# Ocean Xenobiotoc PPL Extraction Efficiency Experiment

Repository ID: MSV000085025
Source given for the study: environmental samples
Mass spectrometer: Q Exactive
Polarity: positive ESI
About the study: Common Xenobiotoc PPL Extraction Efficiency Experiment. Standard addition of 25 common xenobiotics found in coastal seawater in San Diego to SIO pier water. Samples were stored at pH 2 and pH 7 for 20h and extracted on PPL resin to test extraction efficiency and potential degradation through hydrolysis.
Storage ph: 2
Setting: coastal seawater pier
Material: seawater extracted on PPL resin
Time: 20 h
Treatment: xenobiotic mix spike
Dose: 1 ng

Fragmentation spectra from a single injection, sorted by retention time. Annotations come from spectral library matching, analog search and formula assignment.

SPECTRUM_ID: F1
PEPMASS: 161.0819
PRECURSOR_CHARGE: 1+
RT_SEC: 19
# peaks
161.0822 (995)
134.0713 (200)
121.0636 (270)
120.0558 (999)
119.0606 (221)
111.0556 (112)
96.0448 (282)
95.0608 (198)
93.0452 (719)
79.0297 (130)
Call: Composition C8H9N4+; not identified further. Estimated probability 1.00.

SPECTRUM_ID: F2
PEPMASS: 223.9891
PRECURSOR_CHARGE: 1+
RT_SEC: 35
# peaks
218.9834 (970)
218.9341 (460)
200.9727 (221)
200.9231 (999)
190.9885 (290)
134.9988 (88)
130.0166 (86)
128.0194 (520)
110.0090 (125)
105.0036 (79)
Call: Not annotated.

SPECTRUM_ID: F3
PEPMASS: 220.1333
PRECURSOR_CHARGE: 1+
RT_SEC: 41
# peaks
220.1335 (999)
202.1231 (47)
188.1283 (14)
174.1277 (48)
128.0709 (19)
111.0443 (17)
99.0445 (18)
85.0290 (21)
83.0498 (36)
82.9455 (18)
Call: Likely formula C13H17NO2 ([M+H]+, ion C13H18NO2+). Estimated probability 0.85.
Chance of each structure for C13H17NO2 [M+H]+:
  0.26 Pethidinic acid, CN1CCC(C(=O)O)(c2ccccc2)CC1
  0.06 4-(5,6,7,8-tetrahydroquinolin-3-yl)butanoic acid, O=C(O)CCCc1cnc2c(c1)CCCC2
  0.04 4-(5,6,7,8-tetrahydroquinolin-2-yl)butanoic acid, O=C(O)CCCc1ccc2c(n1)CCCC2
  0.03 CC12CC=C3NC(=O)CCC3C1CCC2=O
  0.03 Cc1ccc2c(n1)CC(C(=O)O)CCC2C (in silico)
  0.58 other

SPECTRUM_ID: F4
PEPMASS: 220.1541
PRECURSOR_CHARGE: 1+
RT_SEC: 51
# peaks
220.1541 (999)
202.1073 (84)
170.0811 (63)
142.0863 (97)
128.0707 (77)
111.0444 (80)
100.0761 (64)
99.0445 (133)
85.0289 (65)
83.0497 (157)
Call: Ion formula probably C10H22NO4+. Estimated probability 0.88.

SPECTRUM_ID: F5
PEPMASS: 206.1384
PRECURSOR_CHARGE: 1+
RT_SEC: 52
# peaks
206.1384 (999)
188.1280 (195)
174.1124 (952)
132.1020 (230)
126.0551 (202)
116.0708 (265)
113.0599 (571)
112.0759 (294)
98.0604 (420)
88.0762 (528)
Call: Composition C9H20NO4+; not identified further. Estimated probability 1.00.

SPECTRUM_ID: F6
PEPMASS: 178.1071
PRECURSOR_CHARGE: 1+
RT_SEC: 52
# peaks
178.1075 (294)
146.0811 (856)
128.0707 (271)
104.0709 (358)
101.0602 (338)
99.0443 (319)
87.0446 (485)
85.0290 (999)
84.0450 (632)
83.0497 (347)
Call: Composition C7H16NO4+; not identified further. Class: Organooxygen compounds. Estimated probability 1.00.

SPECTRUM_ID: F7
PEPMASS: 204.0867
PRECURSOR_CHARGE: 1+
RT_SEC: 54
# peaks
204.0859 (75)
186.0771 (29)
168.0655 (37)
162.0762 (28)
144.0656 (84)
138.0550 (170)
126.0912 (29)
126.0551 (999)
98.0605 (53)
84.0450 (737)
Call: C8H15NO6, seen as [M+H-H2O]+. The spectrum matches N-acetylglucosamine, CC(=O)NC1C(O)OC(CO)C(O)C1O (MSI level 2).

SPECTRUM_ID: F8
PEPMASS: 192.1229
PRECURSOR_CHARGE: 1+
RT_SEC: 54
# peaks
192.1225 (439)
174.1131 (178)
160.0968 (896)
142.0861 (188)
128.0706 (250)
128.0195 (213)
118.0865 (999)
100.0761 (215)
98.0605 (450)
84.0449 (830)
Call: Composition C8H18NO4+; not identified further. Estimated probability 1.00.

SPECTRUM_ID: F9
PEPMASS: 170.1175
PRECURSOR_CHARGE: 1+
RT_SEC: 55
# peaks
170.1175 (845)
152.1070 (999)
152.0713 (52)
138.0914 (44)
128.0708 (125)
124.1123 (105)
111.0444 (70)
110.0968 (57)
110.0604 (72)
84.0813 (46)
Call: Likely formula C9H15NO2 ([M+H]+, ion C9H16NO2+). Estimated probability 0.88.

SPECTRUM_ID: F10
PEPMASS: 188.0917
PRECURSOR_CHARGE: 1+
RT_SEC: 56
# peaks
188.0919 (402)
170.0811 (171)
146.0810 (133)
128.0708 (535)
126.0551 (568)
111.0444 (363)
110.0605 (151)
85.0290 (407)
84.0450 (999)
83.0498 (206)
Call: Composition C8H14NO4+; not identified further. May be an in-source fragment. Estimated probability 1.00.

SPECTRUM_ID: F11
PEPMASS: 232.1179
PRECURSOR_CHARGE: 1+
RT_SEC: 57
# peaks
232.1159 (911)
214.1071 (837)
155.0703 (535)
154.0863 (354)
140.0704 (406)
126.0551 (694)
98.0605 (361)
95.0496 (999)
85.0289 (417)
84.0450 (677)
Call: Composition C10H18NO5+; not identified further. Estimated probability 1.00.

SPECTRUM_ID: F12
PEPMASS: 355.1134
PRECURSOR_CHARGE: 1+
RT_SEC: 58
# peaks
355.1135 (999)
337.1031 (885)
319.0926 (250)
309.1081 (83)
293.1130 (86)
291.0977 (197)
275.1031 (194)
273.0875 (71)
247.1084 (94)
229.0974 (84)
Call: Likely formula C15H18N2O8 ([M+H]+, ion C15H19N2O8+). Estimated probability 0.88.
Chance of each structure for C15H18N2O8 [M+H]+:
  0.08 O=C(O)CCCC(NC=CC1=CC(C(=O)O)=NC(C(=O)O)C1)C(=O)O (in silico)
  0.04 Nc1c(CC(=O)O)c(N)c(CC(=O)O)c(CC(=O)O)c1CCC(=O)O
  0.03 Nc1c(CCC(=O)O)c(CC(=O)O)c(N)c(CC(=O)O)c1CC(=O)O
  0.85 other
